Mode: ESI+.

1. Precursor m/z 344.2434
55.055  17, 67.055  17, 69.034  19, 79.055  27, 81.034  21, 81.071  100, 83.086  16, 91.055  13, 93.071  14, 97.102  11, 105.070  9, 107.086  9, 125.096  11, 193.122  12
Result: Likely formula C18H30O5 ([M+NH4]+, ion C18H34NO5+). Estimated probability 0.96. RT 3.8 min.
Peak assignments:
55.055: C4H7+
67.055: C5H7+
69.034: C4H5O+
79.055: C6H7+
81.034: C5H5O+
81.071: C6H9+
83.086: C6H11+
91.055: C7H7+
93.071: C7H9+
97.102: C7H13+
105.070: C8H9+
107.086: C8H11+
125.096: C8H13O+

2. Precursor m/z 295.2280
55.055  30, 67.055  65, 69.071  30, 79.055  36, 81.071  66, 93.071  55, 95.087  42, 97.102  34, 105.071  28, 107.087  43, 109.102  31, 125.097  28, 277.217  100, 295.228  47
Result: Composition C18H31O3+; not identified further. Estimated probability 1.00. RT 3.9 min.
Peak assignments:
67.055: C5H7+
69.071: C5H9+
79.055: C6H7+
81.071: C6H9+
93.071: C7H9+
95.087: C7H11+
97.102: C7H13+
105.071: C8H9+
107.087: C8H11+
109.102: C8H13+
125.097: C8H13O+
277.217: C18H29O2+
295.228: precursor

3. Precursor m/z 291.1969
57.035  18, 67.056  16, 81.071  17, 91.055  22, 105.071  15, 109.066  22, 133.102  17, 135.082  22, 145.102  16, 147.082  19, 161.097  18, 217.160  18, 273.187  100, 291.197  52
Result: Composition C18H27O3+; not identified further. Estimated probability 1.00. RT 3.9 min.
Peak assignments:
81.071: C6H9+
91.055: C7H7+
105.071: C8H9+
109.066: C7H9O+
133.102: C10H13+
135.082: C9H11O+
145.102: C11H13+
147.082: C10H11O+
161.097: C11H13O+
217.160: C15H21O+
273.187: C18H25O2+
291.197: precursor

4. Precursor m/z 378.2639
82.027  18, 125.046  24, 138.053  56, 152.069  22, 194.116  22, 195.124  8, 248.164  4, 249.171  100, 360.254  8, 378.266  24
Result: Unknown. RT 3.9 min.

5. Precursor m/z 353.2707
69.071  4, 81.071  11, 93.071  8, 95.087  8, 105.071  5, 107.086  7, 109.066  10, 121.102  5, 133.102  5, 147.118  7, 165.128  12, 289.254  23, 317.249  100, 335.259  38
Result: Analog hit: FA 18:2;O3 | [M+H-H2O]+ | delta +42.0470 | +C3H6. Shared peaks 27, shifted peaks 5. That gives C21H37O4+. The scaffold is a hypothesis. RT 3.9 min.
Peak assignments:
69.071: C5H9+
81.071: C6H9+
93.071: C7H9+
95.087: C7H11+
105.071: C8H9+
107.086: C8H11+
109.066: C7H9O+
121.102: C9H13+
133.102: C10H13+
147.118: C11H15+
165.128: C11H17O+
317.249: C21H33O2+
335.259: C21H35O3+

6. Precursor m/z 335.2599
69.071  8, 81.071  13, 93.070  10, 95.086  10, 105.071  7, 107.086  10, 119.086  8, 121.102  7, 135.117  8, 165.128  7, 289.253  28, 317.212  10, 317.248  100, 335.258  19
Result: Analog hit: FA 18:2;O3 | [M+H-2H2O]+ | delta +42.0470 | +C3H6. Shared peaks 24, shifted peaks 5. That gives C21H35O3+. The link is tentative. May be an in-source fragment of scan 5. RT 3.9 min.
Peak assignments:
69.071: C5H9+
81.071: C6H9+
93.070: C7H9+
95.086: C7H11+
105.071: C8H9+
107.086: C8H11+
119.086: C9H11+
121.102: C9H13+
135.117: C10H15+
165.128: C11H17O+
289.253: C20H33O+
317.248: C21H33O2+
335.258: precursor

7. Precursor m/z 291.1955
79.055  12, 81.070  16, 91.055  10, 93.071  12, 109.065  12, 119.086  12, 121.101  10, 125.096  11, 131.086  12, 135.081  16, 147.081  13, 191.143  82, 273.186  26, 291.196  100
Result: Tentative composition C18H27O3+. Estimated probability 0.80. RT 4.0 min.
Peak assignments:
79.055: C6H7+
81.070: C6H9+
91.055: C7H7+
93.071: C7H9+
109.065: C7H9O+
119.086: C9H11+
121.101: C9H13+
125.096: C8H13O+
131.086: C10H11+
135.081: C9H11O+
147.081: C10H11O+
191.143: C13H19O+
273.186: C18H25O2+
291.196: precursor

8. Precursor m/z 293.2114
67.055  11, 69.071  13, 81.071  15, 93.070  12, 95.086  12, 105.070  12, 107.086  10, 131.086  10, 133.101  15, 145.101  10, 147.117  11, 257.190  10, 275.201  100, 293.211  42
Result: Likely formula C18H28O3 ([M+H]+, ion C18H29O3+). Class: Fatty Acyls. Estimated probability 0.82. RT 4.0 min.
Peak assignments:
67.055: C5H7+
69.071: C5H9+
81.071: C6H9+
93.070: C7H9+
95.086: C7H11+
105.070: C8H9+
107.086: C8H11+
131.086: C10H11+
133.101: C10H13+
145.101: C11H13+
147.117: C11H15+
257.190: C18H25O+
275.201: C18H27O2+
293.211: precursor

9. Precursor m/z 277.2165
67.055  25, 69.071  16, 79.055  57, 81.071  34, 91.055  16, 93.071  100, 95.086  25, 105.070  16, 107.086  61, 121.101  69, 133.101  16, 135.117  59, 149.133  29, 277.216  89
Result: Composition C18H29O2+; not identified further. Class: Fatty Acyls. Estimated probability 1.00. RT 4.0 min.
Peak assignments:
67.055: C5H7+
69.071: C5H9+
79.055: C6H7+
81.071: C6H9+
91.055: C7H7+
93.071: C7H9+
95.086: C7H11+
105.070: C8H9+
107.086: C8H11+
121.101: C9H13+
133.101: C10H13+
135.117: C10H15+
149.133: C11H17+
277.216: precursor

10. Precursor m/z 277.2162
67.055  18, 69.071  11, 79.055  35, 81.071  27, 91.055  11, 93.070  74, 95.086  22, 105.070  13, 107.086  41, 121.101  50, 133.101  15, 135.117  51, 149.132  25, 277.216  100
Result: Composition C18H29O2+; not identified further. Class: Fatty Acyls. Estimated probability 1.00. RT 4.1 min.
Peak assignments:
67.055: C5H7+
69.071: C5H9+
79.055: C6H7+
81.071: C6H9+
91.055: C7H7+
93.070: C7H9+
95.086: C7H11+
105.070: C8H9+
107.086: C8H11+
121.101: C9H13+
133.101: C10H13+
135.117: C10H15+
149.132: C11H17+
277.216: precursor

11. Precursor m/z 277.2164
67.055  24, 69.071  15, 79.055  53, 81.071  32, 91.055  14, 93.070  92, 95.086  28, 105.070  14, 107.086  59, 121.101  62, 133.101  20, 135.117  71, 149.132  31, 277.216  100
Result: Composition C18H29O2+; not identified further. Estimated probability 1.00. RT 4.1 min.
Peak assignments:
67.055: C5H7+
69.071: C5H9+
79.055: C6H7+
81.071: C6H9+
91.055: C7H7+
93.070: C7H9+
95.086: C7H11+
105.070: C8H9+
107.086: C8H11+
121.101: C9H13+
133.101: C10H13+
135.117: C10H15+
149.132: C11H17+
277.216: precursor

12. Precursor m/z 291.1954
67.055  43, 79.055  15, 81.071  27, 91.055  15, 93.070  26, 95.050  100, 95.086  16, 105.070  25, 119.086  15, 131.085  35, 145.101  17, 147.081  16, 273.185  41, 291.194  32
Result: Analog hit: FA 18:3;O2 | [M+H-H2O]+ | delta -2.0157 | -H2. (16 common, 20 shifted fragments) That gives C18H27O3+. The formula is firmer than the structure. RT 4.2 min.
Peak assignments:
67.055: C5H7+
79.055: C6H7+
81.071: C6H9+
91.055: C7H7+
93.070: C7H9+
95.050: C6H7O+
95.086: C7H11+
105.070: C8H9+
119.086: C9H11+
131.085: C10H11+
145.101: C11H13+
147.081: C10H11O+
273.185: C18H25O2+
291.194: precursor

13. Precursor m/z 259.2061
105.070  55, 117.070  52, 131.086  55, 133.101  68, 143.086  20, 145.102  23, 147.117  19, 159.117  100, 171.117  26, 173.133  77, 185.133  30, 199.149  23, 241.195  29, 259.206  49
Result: Composition C18H27O+; not identified further. Class: Fatty Acyls. Estimated probability 1.00. RT 4.2 min.
Peak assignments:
105.070: C8H9+
117.070: C9H9+
131.086: C10H11+
133.101: C10H13+
143.086: C11H11+
145.102: C11H13+
147.117: C11H15+
159.117: C12H15+
171.117: C13H15+
173.133: C13H17+
185.133: C14H17+
199.149: C15H19+
241.195: C18H25+
259.206: precursor

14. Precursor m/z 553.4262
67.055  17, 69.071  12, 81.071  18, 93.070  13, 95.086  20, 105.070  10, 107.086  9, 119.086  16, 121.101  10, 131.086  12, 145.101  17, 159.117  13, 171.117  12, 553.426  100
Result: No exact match. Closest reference: Panaxatriol, CC1(C)CCCC(C)(C2CCC3(C)C2C(O)CC2C4(C)CCC(O)C(C)(C)C4C(O)CC23C)O1 ([M+H]+ 477.3938), shifted by +76.0313 (+C6H4). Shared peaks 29, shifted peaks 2. That gives C36H56O4 ([M+H]+). The formula is firmer than the structure. RT 4.2 min.
Peak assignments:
67.055: C5H7+
69.071: C5H9+
81.071: C6H9+
93.070: C7H9+
95.086: C7H11+
105.070: C8H9+
107.086: C8H11+
119.086: C9H11+
121.101: C9H13+
131.086: C10H11+
145.101: C11H13+
159.117: C12H15+
171.117: C13H15+
553.426: precursor

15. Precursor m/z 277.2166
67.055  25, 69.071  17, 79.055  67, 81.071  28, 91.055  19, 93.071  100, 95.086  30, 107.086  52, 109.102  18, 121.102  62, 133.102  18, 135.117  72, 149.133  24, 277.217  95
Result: Composition C18H29O2+; not identified further. Class: Fatty Acyls. Estimated probability 1.00. RT 4.2 min.
Peak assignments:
67.055: C5H7+
69.071: C5H9+
79.055: C6H7+
81.071: C6H9+
91.055: C7H7+
93.071: C7H9+
95.086: C7H11+
107.086: C8H11+
109.102: C8H13+
121.102: C9H13+
133.102: C10H13+
135.117: C10H15+
149.133: C11H17+
277.217: precursor

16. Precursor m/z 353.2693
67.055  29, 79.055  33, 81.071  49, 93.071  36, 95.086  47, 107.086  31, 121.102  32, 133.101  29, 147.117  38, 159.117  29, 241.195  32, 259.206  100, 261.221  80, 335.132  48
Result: Lipid MG 18:3 (C21H36O4, [M+H]+); chains and positions are not fixed. Estimated probability 0.91. RT 4.2 min.
Peak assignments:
67.055: C5H7+
79.055: C6H7+
81.071: C6H9+
93.071: C7H9+
95.086: C7H11+
107.086: C8H11+
121.102: C9H13+
133.101: C10H13+
147.117: C11H15+
159.117: C12H15+
241.195: C18H25+
259.206: C18H27O+
261.221: C18H29O+

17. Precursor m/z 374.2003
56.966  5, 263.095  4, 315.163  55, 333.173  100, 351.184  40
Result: Unassigned. RT 4.2 min.

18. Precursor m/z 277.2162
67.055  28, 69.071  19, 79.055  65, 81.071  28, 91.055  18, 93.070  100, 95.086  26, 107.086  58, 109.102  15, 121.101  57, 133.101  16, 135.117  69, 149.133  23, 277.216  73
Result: Composition C18H29O2+; not identified further. Class: Fatty Acyls. Estimated probability 1.00. RT 4.3 min.
Peak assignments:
67.055: C5H7+
69.071: C5H9+
79.055: C6H7+
81.071: C6H9+
91.055: C7H7+
93.070: C7H9+
95.086: C7H11+
107.086: C8H11+
109.102: C8H13+
121.101: C9H13+
133.101: C10H13+
135.117: C10H15+
149.133: C11H17+
277.216: precursor

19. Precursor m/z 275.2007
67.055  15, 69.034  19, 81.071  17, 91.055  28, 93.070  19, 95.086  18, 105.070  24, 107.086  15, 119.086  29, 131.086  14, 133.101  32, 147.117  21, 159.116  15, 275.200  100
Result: Composition C18H27O2+; not identified further. Class: Fatty Acyls. Estimated probability 1.00. RT 4.3 min.
Peak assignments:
67.055: C5H7+
69.034: C4H5O+
81.071: C6H9+
91.055: C7H7+
93.070: C7H9+
95.086: C7H11+
105.070: C8H9+
107.086: C8H11+
119.086: C9H11+
131.086: C10H11+
133.101: C10H13+
147.117: C11H15+
275.200: precursor

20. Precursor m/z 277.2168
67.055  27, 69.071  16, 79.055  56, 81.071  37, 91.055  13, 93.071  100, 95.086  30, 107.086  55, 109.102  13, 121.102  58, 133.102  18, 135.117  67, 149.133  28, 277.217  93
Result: Composition C18H29O2+; not identified further. Estimated probability 1.00. RT 4.3 min.
Peak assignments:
67.055: C5H7+
69.071: C5H9+
79.055: C6H7+
81.071: C6H9+
91.055: C7H7+
93.071: C7H9+
95.086: C7H11+
107.086: C8H11+
109.102: C8H13+
121.102: C9H13+
133.102: C10H13+
135.117: C10H15+
149.133: C11H17+
277.217: precursor

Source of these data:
Organism or sample type: Omphalea bracteata
Mass spectrometer: Q Exactive
Extract: ethyl acetate (100%)
Method: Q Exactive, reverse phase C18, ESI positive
Material: leaves
Title: sdiv ecometabolomics toydataset
Accession: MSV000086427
